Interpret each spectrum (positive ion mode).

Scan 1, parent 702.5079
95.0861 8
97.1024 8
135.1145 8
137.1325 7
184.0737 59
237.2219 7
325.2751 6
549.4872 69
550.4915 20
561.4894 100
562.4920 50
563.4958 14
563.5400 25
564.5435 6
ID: The ion is C38H73NO8P+. Likely class: Glycerophospholipids. (p = 1.00). tR 6.9 min.
Annotated peaks: 563.5400 C37H71O3+ | 561.4894 C36H65O4+ | 325.2751 C20H37O3+ | 237.2219 C16H29O+ | 184.0737 C5H15NO4P+ | 137.1325 C10H17+ | 97.1024 C7H13+ | 95.0861 C7H11+

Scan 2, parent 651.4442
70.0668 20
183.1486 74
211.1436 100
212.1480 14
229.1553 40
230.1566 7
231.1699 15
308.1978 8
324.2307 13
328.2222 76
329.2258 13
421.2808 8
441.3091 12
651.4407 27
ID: Likely formula C33H58N6O7 ([M+H]+, ion C33H59N6O7+). (p = 0.96). tR 3.5 min.
Annotated peaks: 651.4407 C33H59N6O7+ precursor | 441.3091 C22H41N4O5+ | 328.2222 C14H28N6O3+• | 324.2307 C19H32O4+• | 308.1978 C16H26N3O3+ | 229.1553 C11H21N2O3+ | 211.1436 C9H17N5O+•

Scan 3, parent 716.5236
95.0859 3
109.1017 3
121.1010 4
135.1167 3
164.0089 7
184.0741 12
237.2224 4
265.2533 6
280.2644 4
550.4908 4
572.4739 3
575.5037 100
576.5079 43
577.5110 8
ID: The ion is C39H75NO8P+. Likely class: Glycerophospholipids. (p = 1.00). tR 6.6 min.
Annotated peaks: 575.5037 C37H67O4+ | 280.2644 C18H34NO+ | 265.2533 C18H33O+ | 237.2224 C16H29O+ | 184.0741 C5H15NO4P+

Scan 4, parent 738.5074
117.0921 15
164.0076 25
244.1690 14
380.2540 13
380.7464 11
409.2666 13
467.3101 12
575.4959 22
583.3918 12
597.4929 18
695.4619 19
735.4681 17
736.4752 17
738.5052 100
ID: Lipid: PE 36:5 (C41H72NO8P, [M+H]+). tR 9.0 min.
Annotated peaks: 738.5052 C41H73NO8P+ precursor | 117.0921 C6H13O2+

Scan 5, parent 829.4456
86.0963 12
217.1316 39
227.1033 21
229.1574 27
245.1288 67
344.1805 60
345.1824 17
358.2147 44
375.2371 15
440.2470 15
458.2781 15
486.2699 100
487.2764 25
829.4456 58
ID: Likely formula C40H60N8O11 ([M+H]+, ion C40H61N8O11+). Likely class: Polypeptides. (p = 0.93). tR 3.2 min.
Annotated peaks: 829.4456 C40H61N8O11+ precursor | 458.2781 C24H36N5O4+ | 375.2371 C15H31N6O5+ | 245.1288 C14H17N2O2+ | 229.1574 C14H19N3+• | 227.1033 C10H15N2O4+ | 86.0963 C5H12N+

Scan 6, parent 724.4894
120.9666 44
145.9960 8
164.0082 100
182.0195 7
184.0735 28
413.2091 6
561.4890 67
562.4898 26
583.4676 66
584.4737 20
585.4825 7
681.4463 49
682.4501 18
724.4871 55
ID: The ion is C38H72NNaO8P+. Likely class: Glycerophospholipids. (p = 0.98). tR 6.4 min.
Annotated peaks: 724.4871 C38H72NNaO8P+ precursor | 561.4890 C36H65O4+ | 413.2091 C21H34O6P+ | 182.0195 C2H10NNaO5P+ | 164.0082 C2H8NNaO4P+

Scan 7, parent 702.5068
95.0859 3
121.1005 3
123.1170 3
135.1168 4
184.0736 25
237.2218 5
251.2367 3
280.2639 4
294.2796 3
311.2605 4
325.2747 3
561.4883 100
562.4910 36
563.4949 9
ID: The ion is C38H73NO8P+. Likely class: Glycerophospholipids. (p = 0.99). tR 6.3 min.
Annotated peaks: 561.4883 C36H65O4+ | 280.2639 C18H34NO+ | 237.2218 C16H29O+ | 184.0736 C5H15NO4P+

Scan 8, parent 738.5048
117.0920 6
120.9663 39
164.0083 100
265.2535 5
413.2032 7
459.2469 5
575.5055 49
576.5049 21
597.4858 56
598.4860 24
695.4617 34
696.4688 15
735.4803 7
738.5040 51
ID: Likely formula C39H74NO8P ([M+Na]+, ion C39H74NNaO8P+). Likely class: Glycerophospholipids. (p = 0.91). tR 6.7 min.
Annotated peaks: 738.5040 C39H74NNaO8P+ precursor | 598.4860 C38H64NO4+ | 597.4858 C37H66NaO4+ | 575.5055 C37H67O4+ | 265.2535 C18H33O+ | 164.0083 C2H8NNaO4P+ | 117.0920 C6H13O2+

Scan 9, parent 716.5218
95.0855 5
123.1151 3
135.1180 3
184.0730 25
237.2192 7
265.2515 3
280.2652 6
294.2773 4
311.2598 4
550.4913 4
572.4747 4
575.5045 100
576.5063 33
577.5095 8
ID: The ion is C39H75NO8P+. Likely class: Glycerophospholipids. (p = 1.00). tR 9.3 min.
Annotated peaks: 575.5045 C37H67O4+ | 280.2652 C18H34NO+ | 184.0730 C5H15NO4P+ | 95.0855 C7H11+

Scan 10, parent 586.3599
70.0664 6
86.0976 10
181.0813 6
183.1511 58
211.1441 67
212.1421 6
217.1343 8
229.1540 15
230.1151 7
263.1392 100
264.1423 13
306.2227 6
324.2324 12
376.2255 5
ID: Likely formula C31H47N5O6 ([M+H]+, ion C31H48N5O6+). (p = 0.97). tR 3.5 min.
Candidates for C31H47N5O6 [M+H]+, with the chance of each: CC(C)CC(N)C(=O)N1CCCC1C(=O)NC(CC(C)C)C(=O)N1CCCC1C(=O)NC(Cc1ccccc1)C(=O)O: 0.27 | CCC(C)C(NC(=O)C1CCCN1C(=O)C(N)CC(C)C)C(=O)N1CCCC1C(=O)NC(Cc1ccccc1)C(=O)O (in silico): 0.06 | CCC(C)C(N)C(=O)N1CCCC1C(=O)NC(CC(C)C)C(=O)N1CCCC1C(=O)NC(Cc1ccccc1)C(=O)O (in silico): 0.03 | something else: 0.64
Annotated peaks: 324.2324 C22H30NO+ | 306.2227 C22H28N+ | 263.1392 C14H19N2O3+ | 230.1151 C9H16N3O4+ | 217.1343 C13H17N2O+ | 211.1441 C11H19N2O2+ | 86.0976 C5H12N+

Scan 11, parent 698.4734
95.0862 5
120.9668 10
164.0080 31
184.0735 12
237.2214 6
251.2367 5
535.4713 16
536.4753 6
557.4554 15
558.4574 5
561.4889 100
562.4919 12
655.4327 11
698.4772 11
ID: The ion is C36H70NNaO8P+. Likely class: Glycerophospholipids. (p = 0.97). tR 6.3 min.
Annotated peaks: 698.4772 C36H70NNaO8P+ precursor | 655.4327 C34H65NaO8P+ (loss of C2H5N) | 557.4554 C34H62NaO4+ | 535.4713 C32H64NaO4+ | 251.2367 C17H31O+ | 237.2214 C16H29O+ | 164.0080 C2H8NNaO4P+ | 95.0862 C7H11+

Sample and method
Sample origin: Escherichia coli
MS platform: impact HD
Strain: BL21
Extract: methanol-water (4:1)
Genotype: carries pCap05 vector with Akkermansia BGC
Dataset: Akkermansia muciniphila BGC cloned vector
Tags: Gut microbiome, Akkermansia muciniphila
